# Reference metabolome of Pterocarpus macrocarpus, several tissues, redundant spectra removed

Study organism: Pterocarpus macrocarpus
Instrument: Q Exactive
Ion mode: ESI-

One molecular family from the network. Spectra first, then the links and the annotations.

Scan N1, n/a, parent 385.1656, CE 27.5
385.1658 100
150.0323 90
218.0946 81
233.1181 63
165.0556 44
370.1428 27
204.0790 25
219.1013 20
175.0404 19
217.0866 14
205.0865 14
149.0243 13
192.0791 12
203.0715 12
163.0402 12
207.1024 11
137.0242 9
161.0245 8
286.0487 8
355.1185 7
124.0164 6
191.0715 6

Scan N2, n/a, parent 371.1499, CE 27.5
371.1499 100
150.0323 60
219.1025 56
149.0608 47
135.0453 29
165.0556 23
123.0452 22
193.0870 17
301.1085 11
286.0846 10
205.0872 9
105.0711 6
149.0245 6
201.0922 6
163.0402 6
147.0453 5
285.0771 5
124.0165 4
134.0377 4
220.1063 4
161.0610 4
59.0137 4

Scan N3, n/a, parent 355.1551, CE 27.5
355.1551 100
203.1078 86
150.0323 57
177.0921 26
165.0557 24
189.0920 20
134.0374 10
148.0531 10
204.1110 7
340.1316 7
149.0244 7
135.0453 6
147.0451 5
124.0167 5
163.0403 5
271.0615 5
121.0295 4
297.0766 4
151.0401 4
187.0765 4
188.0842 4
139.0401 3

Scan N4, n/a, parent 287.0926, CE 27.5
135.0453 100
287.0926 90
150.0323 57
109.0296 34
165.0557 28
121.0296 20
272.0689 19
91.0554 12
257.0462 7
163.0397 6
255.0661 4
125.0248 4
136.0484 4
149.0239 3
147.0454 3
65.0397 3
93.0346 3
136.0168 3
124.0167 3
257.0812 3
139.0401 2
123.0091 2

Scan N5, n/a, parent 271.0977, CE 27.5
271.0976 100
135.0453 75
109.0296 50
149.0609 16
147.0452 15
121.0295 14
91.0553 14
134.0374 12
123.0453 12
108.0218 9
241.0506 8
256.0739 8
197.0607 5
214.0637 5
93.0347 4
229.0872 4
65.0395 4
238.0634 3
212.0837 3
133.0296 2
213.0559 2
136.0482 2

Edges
N4 - N5: 15.9949 (+O)
N3 - N4: 68.0625 (+C5H8)
N1 - N3: 30.0105 (+CH2O)
N2 - N3: 15.9948 (+O)

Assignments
N5: [M-H]-, C16H16O4, COc1ccc(C2COc3cc(O)ccc3C2)c(O)c1, Vestitol [level 2]. Class: Phenylpropanoids and polyketides > Isoflavonoids.
N4: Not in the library, but it fragments like Vestitol (COc1ccc(C2COc3cc(O)ccc3C2)c(O)c1) offset by +15.9949 = +O. Likely C16H16O5, observed as [M-H]-. Probably an extra oxygen (hydroxylated or oxidized form); the site is not known. Treat the relationship as a lead only.
N3: Composition C21H23O5-; not identified further. Class: Isoflavonoids.
N1: Assigned ions: 233.1181 C14H17O3-, 175.0404 C10H7O3-, 165.0556 C9H9O3-. Likely formula C22H26O6 ([M-H]-, ion C22H25O6-).
N2: Fragment formulas: 219.1025 C13H15O3-, 193.0870 C11H13O3-, 165.0556 C9H9O3-, 149.0608 C9H9O2-, 135.0453 C8H7O2-, 123.0452 C7H7O2-. Likely formula C21H24O6 ([M-H]-, ion C21H23O6-). Class: Isoflavonoids.
